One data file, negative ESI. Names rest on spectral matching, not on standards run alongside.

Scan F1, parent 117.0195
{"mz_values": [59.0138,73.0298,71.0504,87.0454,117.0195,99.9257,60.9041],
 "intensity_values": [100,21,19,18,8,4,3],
 "annotation": ["C2H3O2- loss of C2H2O2","C3H5O2- loss of CO2","","","C4H5O4- (precursor)","",""]}
Call: The ion is C4H5O4-. Eluted at 6.7 min. CE 40.

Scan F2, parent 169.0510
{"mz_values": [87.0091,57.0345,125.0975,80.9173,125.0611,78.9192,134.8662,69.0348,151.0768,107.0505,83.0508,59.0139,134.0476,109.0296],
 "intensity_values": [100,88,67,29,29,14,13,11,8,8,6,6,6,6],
 "annotation": ["C3H3O3- loss of C5H6O","C3H5O- loss of C5H4O3","","","C7H9O2- loss of CO2","","","C4H5O- loss of C4H4O3","","C7H7O- loss of CH2O3","C5H7O- loss of C3H2O3","C2H3O2- loss of C6H6O2","","C6H5O2- loss of C2H4O2"]}
Call: The ion is C8H9O4-. Eluted at 6.2 min. CE 40.

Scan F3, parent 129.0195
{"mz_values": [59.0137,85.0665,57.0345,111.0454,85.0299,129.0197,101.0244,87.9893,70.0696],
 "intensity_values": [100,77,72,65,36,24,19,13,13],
 "annotation": ["C2H3O2- loss of C3H2O2","","C3H5O- loss of C2O3","","C4H5O2- loss of CO2","C5H5O4- (precursor)","C4H5O3- loss of CO","",""]}
Call: Likely formula C5H6O4 ([M-H]-, ion C5H5O4-). Eluted at 7.0 min. CE 40.
Ranked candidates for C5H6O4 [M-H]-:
- 0.46 Itaconic acid, C=C(CC(=O)O)C(=O)O
- 0.09 Acetylpyruvic acid, CC(=O)CC(=O)C(=O)O
- 0.04 3-hydroxy-3-methyloxolane-2,5-dione, CC1(O)CC(=O)OC1=O
- 0.04 O=C1CCC(C(=O)O)O1
- 0.37 none of these

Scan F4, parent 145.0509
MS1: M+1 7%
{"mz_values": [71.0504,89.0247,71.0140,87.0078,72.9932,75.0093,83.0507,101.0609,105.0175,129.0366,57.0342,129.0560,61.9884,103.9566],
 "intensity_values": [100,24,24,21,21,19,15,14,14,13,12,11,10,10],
 "annotation": ["C4H7O- loss of C2H2O3","C3H5O3- loss of C3H4O","C3H3O2- loss of C3H6O2","","C2HO3- loss of C4H8O","C2H3O3- loss of C4H6O","C5H7O- loss of CH2O3","C5H9O2- loss of CO2","","","C3H5O- loss of C3H4O3","","",""]}
Call: The ion is C6H9O4-. Eluted at 6.7 min. CE 40.

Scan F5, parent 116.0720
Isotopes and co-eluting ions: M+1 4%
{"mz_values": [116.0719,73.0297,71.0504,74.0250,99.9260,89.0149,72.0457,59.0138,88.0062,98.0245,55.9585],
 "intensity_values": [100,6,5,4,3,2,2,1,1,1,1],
 "annotation": ["C5H10NO2- (precursor)","C3H5O2- loss of C2H5N","C4H7O- loss of CH3NO","C2H4NO2- loss of C3H6","","","C3H6NO- loss of C2H4O","C2H3O2- loss of C3H7N","","",""]}
Call: The ion is C5H10NO2-. Eluted at 6.2 min. CE 40.

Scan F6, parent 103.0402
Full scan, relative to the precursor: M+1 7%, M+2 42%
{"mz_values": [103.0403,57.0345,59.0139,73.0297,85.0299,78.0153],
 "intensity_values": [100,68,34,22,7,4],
 "annotation": ["C4H7O3- (precursor)","C3H5O- loss of CH2O2","C2H3O2- loss of C2H4O","C3H5O2- loss of CH2O","C4H5O2- loss of H2O",""]}
Call: The ion is C4H7O3-. Eluted at 6.8 min. CE 40.

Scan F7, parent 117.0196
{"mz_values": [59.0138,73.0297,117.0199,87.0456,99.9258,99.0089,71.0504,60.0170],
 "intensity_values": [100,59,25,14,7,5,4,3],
 "annotation": ["C2H3O2- loss of C2H2O2","C3H5O2- loss of CO2","C4H5O4- (precursor)","","","C4H3O3- loss of H2O","",""]}
Call: The ion is C4H5O4-. Eluted at 6.9 min. CE 40.

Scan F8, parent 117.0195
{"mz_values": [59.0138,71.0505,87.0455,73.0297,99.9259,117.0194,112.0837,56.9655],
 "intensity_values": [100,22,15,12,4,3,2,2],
 "annotation": ["C2H3O2- loss of C2H2O2","","","C3H5O2- loss of CO2","","C4H5O4- (precursor)","",""]}
Call: The ion is C4H5O4-. Eluted at 6.5 min. CE 40.

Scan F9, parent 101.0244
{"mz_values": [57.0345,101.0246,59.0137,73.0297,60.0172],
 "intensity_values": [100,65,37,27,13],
 "annotation": ["C3H5O- loss of CO2","C4H5O3- (precursor)","C2H3O2- loss of C2H2O","C3H5O2- loss of CO",""]}
Call: The ion is C4H5O3-. Eluted at 6.2 min. CE 40.

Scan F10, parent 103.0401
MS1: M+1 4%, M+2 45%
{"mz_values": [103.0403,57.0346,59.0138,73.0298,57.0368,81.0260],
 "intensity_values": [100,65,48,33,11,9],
 "annotation": ["C4H7O3- (precursor)","C3H5O- loss of CH2O2","C2H3O2- loss of C2H4O","C3H5O2- loss of CH2O","",""]}
Call: The ion is C4H7O3-. Eluted at 7.0 min. CE 40.

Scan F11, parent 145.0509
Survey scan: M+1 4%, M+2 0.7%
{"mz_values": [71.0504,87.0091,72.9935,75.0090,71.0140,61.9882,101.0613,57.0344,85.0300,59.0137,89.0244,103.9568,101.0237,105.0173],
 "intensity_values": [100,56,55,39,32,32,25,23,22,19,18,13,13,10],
 "annotation": ["C4H7O- loss of C2H2O3","C3H3O3- loss of C3H6O","C2HO3- loss of C4H8O","C2H3O3- loss of C4H6O","C3H3O2- loss of C3H6O2","","C5H9O2- loss of CO2","C3H5O- loss of C3H4O3","C4H5O2- loss of C2H4O2","C2H3O2- loss of C4H6O2","C3H5O3- loss of C3H4O","","C4H5O3- loss of C2H4O",""]}
Call: The ion is C6H9O4-. Eluted at 6.5 min. CE 40.

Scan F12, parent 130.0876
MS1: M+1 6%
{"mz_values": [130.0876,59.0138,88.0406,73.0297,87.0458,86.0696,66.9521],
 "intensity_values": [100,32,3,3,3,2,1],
 "annotation": ["C6H12NO2- (precursor)","C2H3O2- loss of C4H9N","C3H6NO2- loss of C3H6","C3H5O2- loss of C3H7N","C4H7O2- loss of C2H5N","",""]}
Call: Likely formula C6H13NO2 ([M-H]-, ion C6H12NO2-). Eluted at 6.2 min. CE 40.
Ranked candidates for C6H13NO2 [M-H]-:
- 0.14 Leucine, CC(C)CC(N)C(=O)O
- 0.04 beta-Homovaline, CC(C)C(N)CC(=O)O
- 0.04 3-(propan-2-ylamino)propanoic acid, CC(C)NCCC(=O)O
- 0.78 none of these

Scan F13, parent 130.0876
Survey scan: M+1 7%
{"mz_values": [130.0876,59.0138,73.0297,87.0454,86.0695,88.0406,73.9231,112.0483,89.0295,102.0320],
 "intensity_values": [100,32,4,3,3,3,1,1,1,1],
 "annotation": ["C6H12NO2- (precursor)","C2H3O2- loss of C4H9N","C3H5O2- loss of C3H7N","C4H7O2- loss of C2H5N","","C3H6NO2- loss of C3H6","","","",""]}
Call: Likely formula C6H13NO2 ([M-H]-, ion C6H12NO2-). Eluted at 6.4 min. CE 40.
Ranked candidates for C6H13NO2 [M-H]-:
- 0.14 Leucine, CC(C)CC(N)C(=O)O
- 0.04 beta-Homovaline, CC(C)C(N)CC(=O)O
- 0.04 3-(propan-2-ylamino)propanoic acid, CC(C)NCCC(=O)O
- 0.78 none of these

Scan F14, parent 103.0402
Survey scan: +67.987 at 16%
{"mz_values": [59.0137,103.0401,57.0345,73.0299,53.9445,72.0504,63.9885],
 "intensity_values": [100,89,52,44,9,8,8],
 "annotation": ["C2H3O2- loss of C2H4O","C4H7O3- (precursor)","C3H5O- loss of CH2O2","C3H5O2- loss of CH2O","","",""]}
Call: The ion is C4H7O3-. Class: Organooxygen compounds. Eluted at 6.6 min. CE 40.

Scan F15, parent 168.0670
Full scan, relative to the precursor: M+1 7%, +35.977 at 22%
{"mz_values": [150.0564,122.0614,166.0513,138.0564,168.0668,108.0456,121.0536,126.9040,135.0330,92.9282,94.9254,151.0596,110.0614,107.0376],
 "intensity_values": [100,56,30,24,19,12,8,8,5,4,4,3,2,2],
 "annotation": ["C8H8NO2- loss of H2O","C7H8NO- loss of CH2O2","","C7H8NO2- loss of CH2O","C8H10NO3- (precursor)","C6H6NO- loss of C2H4O2","","","","","","","",""]}
Call: C8H11NO3, seen as [M-H]-. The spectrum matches pyridoxine, Cc1ncc(CO)c(CO)c1O (MSI level 2). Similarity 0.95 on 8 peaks. Eluted at 6.9 min. CE 40.

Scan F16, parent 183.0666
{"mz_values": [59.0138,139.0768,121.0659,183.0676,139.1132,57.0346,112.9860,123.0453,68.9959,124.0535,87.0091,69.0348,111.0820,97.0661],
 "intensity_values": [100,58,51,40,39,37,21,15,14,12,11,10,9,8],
 "annotation": ["C2H3O2- loss of C7H8O2","C8H11O2- loss of CO2","C8H9O- loss of CH2O3","C9H11O4- (precursor)","","C3H5O- loss of C6H6O3","","C7H7O2- loss of C2H4O2","","C7H8O2-•","C3H3O3- loss of C6H8O","C4H5O- loss of C5H6O3","C7H11O- loss of C2O3","C6H9O- loss of C3H2O3"]}
Call: The ion is C9H11O4-. Eluted at 6.3 min. CE 40.

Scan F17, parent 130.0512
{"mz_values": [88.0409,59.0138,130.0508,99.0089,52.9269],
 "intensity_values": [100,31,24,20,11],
 "annotation": ["C3H6NO2- loss of C2H2O","C2H3O2- loss of C3H5NO","C5H8NO3- (precursor)","C4H3O3- loss of CH5N",""]}
Call: The ion is C5H8NO3-. Eluted at 6.9 min. CE 40.

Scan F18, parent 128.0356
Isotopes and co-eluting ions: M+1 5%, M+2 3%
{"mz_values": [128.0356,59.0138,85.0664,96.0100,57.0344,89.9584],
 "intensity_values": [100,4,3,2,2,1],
 "annotation": ["C5H6NO3- (precursor)","C2H3O2- loss of C3H3NO","","C4H2NO2- loss of CH4O","C3H5O- loss of C2HNO2",""]}
Call: The ion is C5H6NO3-. Eluted at 6.8 min. CE 40.

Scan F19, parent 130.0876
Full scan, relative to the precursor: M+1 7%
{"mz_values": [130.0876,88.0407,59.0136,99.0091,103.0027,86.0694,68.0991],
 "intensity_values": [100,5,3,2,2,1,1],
 "annotation": ["C6H12NO2- (precursor)","C3H6NO2- loss of C3H6","C2H3O2- loss of C4H9N","","","",""]}
Call: Likely formula C6H13NO2 ([M-H]-, ion C6H12NO2-). Eluted at 6.8 min. CE 40.

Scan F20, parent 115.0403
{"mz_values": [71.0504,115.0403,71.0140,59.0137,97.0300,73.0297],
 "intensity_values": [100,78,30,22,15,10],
 "annotation": ["C4H7O- loss of CO2","C5H7O3- (precursor)","C3H3O2- loss of C2H4O","C2H3O2- loss of C3H4O","C5H5O2- loss of H2O","C3H5O2- loss of C2H2O"]}
Call: Likely formula C5H8O3 ([M-H]-, ion C5H7O3-). Eluted at 6.3 min. CE 40.
Ranked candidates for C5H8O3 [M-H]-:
- 0.17 5-oxopentanoate, O=CCCCC(=O)O
- 0.83 none of these

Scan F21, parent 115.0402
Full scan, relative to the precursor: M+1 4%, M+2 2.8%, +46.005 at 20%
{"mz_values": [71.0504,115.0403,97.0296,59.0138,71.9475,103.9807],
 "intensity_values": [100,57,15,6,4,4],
 "annotation": ["C4H7O- loss of CO2","C5H7O3- (precursor)","C5H5O2- loss of H2O","C2H3O2- loss of C3H4O","",""]}
Call: Likely formula C5H8O3 ([M-H]-, ion C5H7O3-). Eluted at 6.9 min. CE 40.
Ranked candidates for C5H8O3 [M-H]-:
- 0.06 4-hydroxypent-2-enoic acid, CC(O)C=CC(=O)O
- 0.06 5-oxopentanoate, O=CCCCC(=O)O
- 0.05 3-hydroxypent-2-enoic acid, CCC(O)=CC(=O)O
- 0.83 none of these

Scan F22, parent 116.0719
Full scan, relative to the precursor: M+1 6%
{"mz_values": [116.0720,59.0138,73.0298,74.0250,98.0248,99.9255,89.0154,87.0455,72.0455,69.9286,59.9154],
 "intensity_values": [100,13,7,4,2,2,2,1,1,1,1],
 "annotation": ["C5H10NO2- (precursor)","C2H3O2- loss of C3H7N","C3H5O2- loss of C2H5N","C2H4NO2- loss of C3H6","","","","C4H7O2- loss of CH3N","C3H6NO- loss of C2H4O","",""]}
Call: The ion is C5H10NO2-. Eluted at 6.8 min. CE 40.

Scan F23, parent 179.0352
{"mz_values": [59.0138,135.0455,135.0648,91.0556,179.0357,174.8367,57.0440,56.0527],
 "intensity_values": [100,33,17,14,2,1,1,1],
 "annotation": ["C2H3O2- loss of C7H4O2","C8H7O2- loss of CO2","","C7H7- loss of C2O4","C9H7O4- (precursor)","","",""]}
Call: Likely formula C9H8O4 ([M-H]-, ion C9H7O4-). Eluted at 6.8 min. CE 40.
Ranked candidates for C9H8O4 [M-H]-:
- 0.49 Aspirin, CC(=O)Oc1ccccc1C(=O)O
- 0.22 Phenylmalonic acid, O=C(O)C(C(=O)O)c1ccccc1
- 0.04 4-acetoxybenzoic acid, CC(=O)Oc1ccc(C(=O)O)cc1
- 0.25 none of these

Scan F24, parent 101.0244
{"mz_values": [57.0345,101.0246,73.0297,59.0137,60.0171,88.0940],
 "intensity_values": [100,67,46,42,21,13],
 "annotation": ["C3H5O- loss of CO2","C4H5O3- (precursor)","C3H5O2- loss of CO","C2H3O2- loss of C2H2O","",""]}
Call: The ion is C4H5O3-. Eluted at 6.4 min. CE 40.

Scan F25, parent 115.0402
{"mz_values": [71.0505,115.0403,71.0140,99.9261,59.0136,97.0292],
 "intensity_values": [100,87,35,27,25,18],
 "annotation": ["C4H7O- loss of CO2","C5H7O3- (precursor)","C3H3O2- loss of C2H4O","","C2H3O2- loss of C3H4O","C5H5O2- loss of H2O"]}
Call: Likely formula C5H8O3 ([M-H]-, ion C5H7O3-). Eluted at 6.7 min. CE 40.
Ranked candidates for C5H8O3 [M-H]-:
- 0.10 5-oxopentanoate, O=CCCCC(=O)O
- 0.08 Levulinic acid, CC(=O)CCC(=O)O
- 0.03 4-(1-hydroxyethyl)oxetan-2-one, CC(O)C1CC(=O)O1
- 0.79 none of these

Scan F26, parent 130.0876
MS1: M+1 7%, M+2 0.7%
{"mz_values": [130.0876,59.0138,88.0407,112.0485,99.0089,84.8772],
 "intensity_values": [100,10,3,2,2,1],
 "annotation": ["C6H12NO2- (precursor)","C2H3O2- loss of C4H9N","C3H6NO2- loss of C3H6","","",""]}
Call: Likely formula C6H13NO2 ([M-H]-, ion C6H12NO2-). Class: Carboxylic acids and derivatives. Eluted at 6.6 min. CE 40.
Ranked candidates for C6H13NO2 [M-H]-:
- 0.18 3-(propan-2-ylamino)propanoic acid, CC(C)NCCC(=O)O
- 0.82 none of these

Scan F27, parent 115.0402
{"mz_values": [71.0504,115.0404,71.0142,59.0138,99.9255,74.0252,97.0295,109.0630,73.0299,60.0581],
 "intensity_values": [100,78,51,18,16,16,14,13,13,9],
 "annotation": ["C4H7O- loss of CO2","C5H7O3- (precursor)","C3H3O2- loss of C2H4O","C2H3O2- loss of C3H4O","","","C5H5O2- loss of H2O","","C3H5O2- loss of C2H2O",""]}
Call: Likely formula C5H8O3 ([M-H]-, ion C5H7O3-). Eluted at 6.5 min. CE 40.
Ranked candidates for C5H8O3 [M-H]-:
- 0.17 5-oxopentanoate, O=CCCCC(=O)O
- 0.83 none of these

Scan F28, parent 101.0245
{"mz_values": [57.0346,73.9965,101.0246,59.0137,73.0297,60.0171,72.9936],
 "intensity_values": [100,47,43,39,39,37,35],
 "annotation": ["C3H5O- loss of CO2","","C4H5O3- (precursor)","C2H3O2- loss of C2H2O","C3H5O2- loss of CO","","C2HO3- loss of C2H4"]}
Call: The ion is C4H5O3-. Eluted at 5.9 min. CE 40.

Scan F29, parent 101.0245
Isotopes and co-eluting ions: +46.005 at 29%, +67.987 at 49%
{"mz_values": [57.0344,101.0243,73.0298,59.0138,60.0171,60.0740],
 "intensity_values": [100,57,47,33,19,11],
 "annotation": ["C3H5O- loss of CO2","C4H5O3- (precursor)","C3H5O2- loss of CO","C2H3O2- loss of C2H2O","",""]}
Call: The ion is C4H5O3-. Eluted at 6.6 min. CE 40.

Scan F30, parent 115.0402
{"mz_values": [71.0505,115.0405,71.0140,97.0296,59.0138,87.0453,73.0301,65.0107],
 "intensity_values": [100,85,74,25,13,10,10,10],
 "annotation": ["C4H7O- loss of CO2","C5H7O3- (precursor)","C3H3O2- loss of C2H4O","C5H5O2- loss of H2O","C2H3O2- loss of C3H4O","C4H7O2- loss of CO","C3H5O2- loss of C2H2O",""]}
Call: Likely formula C5H8O3 ([M-H]-, ion C5H7O3-). Eluted at 6.1 min. CE 40.
Ranked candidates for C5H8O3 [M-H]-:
- 0.17 5-oxopentanoate, O=CCCCC(=O)O
- 0.83 none of these

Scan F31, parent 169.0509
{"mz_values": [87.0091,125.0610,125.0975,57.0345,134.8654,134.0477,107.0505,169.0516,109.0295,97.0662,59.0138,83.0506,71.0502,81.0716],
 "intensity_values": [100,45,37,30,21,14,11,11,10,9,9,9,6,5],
 "annotation": ["C3H3O3- loss of C5H6O","C7H9O2- loss of CO2","","C3H5O- loss of C5H4O3","","","C7H7O- loss of CH2O3","C8H9O4- (precursor)","C6H5O2- loss of C2H4O2","C6H9O- loss of C2O3","C2H3O2- loss of C6H6O2","C5H7O- loss of C3H2O3","C4H7O- loss of C4H2O3","C6H9- loss of C2O4"]}
Call: The ion is C8H9O4-. Eluted at 6.4 min. CE 40.

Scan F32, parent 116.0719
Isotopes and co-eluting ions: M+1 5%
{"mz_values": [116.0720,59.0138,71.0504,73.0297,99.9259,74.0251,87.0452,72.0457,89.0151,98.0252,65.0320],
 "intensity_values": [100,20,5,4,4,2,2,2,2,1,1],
 "annotation": ["C5H10NO2- (precursor)","C2H3O2- loss of C3H7N","C4H7O- loss of CH3NO","C3H5O2- loss of C2H5N","","C2H4NO2- loss of C3H6","C4H7O2- loss of CH3N","C3H6NO- loss of C2H4O","","",""]}
Call: The ion is C5H10NO2-. Eluted at 6.6 min. CE 40.

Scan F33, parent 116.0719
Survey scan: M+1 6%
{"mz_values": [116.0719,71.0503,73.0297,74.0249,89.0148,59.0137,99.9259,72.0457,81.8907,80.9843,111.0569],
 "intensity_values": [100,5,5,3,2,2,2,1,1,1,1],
 "annotation": ["C5H10NO2- (precursor)","C4H7O- loss of CH3NO","C3H5O2- loss of C2H5N","C2H4NO2- loss of C3H6","","C2H3O2- loss of C3H7N","","C3H6NO- loss of C2H4O","","",""]}
Call: The ion is C5H10NO2-. Eluted at 6.0 min. CE 40.

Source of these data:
Species: Mus musculus
Instrument: Thermo Q Exactive Plus Orbitrap
Time: 16 hours
Dose: 20 ng/mL
Genotype: wild type
Treatment: IL-4
Material: bone marrow-derived macrophages
Sample metadata: chromatography: HILIC; XBridge Amide (100 x 4.6mm, 3.5um)
Dataset: Apolipoprotein E suppresses hyperlipidemia-driven hematopoiesis & inflammation by controlling mitochondrial metabolism
